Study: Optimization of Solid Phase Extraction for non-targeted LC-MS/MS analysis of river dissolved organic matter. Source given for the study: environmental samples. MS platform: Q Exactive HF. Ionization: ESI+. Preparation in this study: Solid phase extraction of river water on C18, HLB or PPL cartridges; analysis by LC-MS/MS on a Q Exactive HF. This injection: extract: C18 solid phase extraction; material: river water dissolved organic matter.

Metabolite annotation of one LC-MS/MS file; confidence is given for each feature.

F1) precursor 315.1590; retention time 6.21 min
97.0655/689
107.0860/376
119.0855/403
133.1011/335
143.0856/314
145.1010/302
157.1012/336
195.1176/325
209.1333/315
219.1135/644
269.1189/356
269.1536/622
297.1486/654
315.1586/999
Ion formula C19H23O4+; adduct and structure open.
Fragment ions: 315.1586 = precursor; 297.1486 = C19H21O3+ (loss of H2O); 269.1536 = C18H21O2+ (loss of CH2O2); 209.1333 = C16H17+ (loss of C3H6O4); 195.1176 = C15H15+ (loss of C4H8O4); 157.1012 = C12H13+ (loss of C7H10O4); 145.1010 = C11H13+ (loss of C8H10O4); 143.0856 = C11H11+ (loss of C8H12O4); 133.1011 = C10H13+ (loss of C9H10O4); 119.0855 = C9H11+ (loss of C10H12O4); 107.0860 = C8H11+; 97.0655 = C6H9O+

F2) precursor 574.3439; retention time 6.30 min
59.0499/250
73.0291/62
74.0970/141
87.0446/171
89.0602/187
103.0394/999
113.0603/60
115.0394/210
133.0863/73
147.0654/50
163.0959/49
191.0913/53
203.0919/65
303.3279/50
Ion C25H52NO13+, likely [M+NH4]+ of C25H48O13; structure open.
Fragment ions: 203.0919 = C9H15O5+; 191.0913 = C8H15O5+; 163.0959 = C7H15O4+; 147.0654 = C6H11O4+; 133.0863 = C6H13O3+; 115.0394 = C5H7O3+; 113.0603 = C6H9O2+; 103.0394 = C4H7O3+; 89.0602 = C4H9O2+; 87.0446 = C4H7O2+; 73.0291 = C3H5O2+; 59.0499 = C3H7O+

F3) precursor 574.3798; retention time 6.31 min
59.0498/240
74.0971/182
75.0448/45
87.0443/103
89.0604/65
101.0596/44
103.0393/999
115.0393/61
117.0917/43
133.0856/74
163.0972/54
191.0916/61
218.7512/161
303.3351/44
Ion C26H56NO12+, likely [M+NH4]+ of C26H52O12; structure open. Likely class: Carboxylic acids and derivatives.
Fragment ions: 191.0916 = C8H15O5+; 163.0972 = C7H15O4+; 133.0856 = C6H13O3+; 117.0917 = C6H13O2+; 115.0393 = C5H7O3+; 103.0393 = C4H7O3+; 101.0596 = C5H9O2+; 89.0604 = C4H9O2+; 87.0443 = C4H7O2+; 75.0448 = C3H7O2+; 59.0498 = C3H7O+

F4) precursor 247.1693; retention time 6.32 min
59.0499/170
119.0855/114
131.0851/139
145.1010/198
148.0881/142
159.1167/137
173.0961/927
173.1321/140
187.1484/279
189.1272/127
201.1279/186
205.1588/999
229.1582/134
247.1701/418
Ion formula C16H23O2+; adduct and structure open.
Fragment ions: 247.1701 = precursor; 229.1582 = C16H21O+ (loss of H2O); 205.1588 = C14H21O+ (loss of C2H2O); 201.1279 = C14H17O+ (loss of C2H6O); 189.1272 = C13H17O+ (loss of C3H6O); 187.1484 = C14H19+ (loss of C2H4O2); 173.1321 = C13H17+ (loss of C3H6O2); 173.0961 = C12H13O+ (loss of C4H10O); 159.1167 = C12H15+ (loss of C4H8O2); 148.0881 = C10H12O+•; 145.1010 = C11H13+ (loss of C5H10O2); 131.0851 = C10H11+ (loss of C6H12O2); 119.0855 = C9H11+ (loss of C7H12O2); 59.0499 = C3H7O+ (loss of C13H16O)

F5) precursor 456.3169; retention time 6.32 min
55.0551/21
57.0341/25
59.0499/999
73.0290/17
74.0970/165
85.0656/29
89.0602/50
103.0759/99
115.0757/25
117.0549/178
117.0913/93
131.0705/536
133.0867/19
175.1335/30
Ion C21H46NO9+, likely [M+NH4]+ of C21H42O9; structure open.
Structure candidates for C21H42O9 [M+NH4]+, most likely first: 6% CC(O)COC(C)COC(C)COC(C)COC(C)COC(C)COC(C)C(=O)O (in silico); 4% CC(O)COC(C)COC(C)COC(C)COC(C)COC(C)COCCC(=O)O; 90% something else
Fragment ions: 131.0705 = C6H11O3+; 117.0913 = C6H13O2+; 117.0549 = C5H9O3+; 103.0759 = C5H11O2+; 89.0602 = C4H9O2+; 59.0499 = C3H7O+
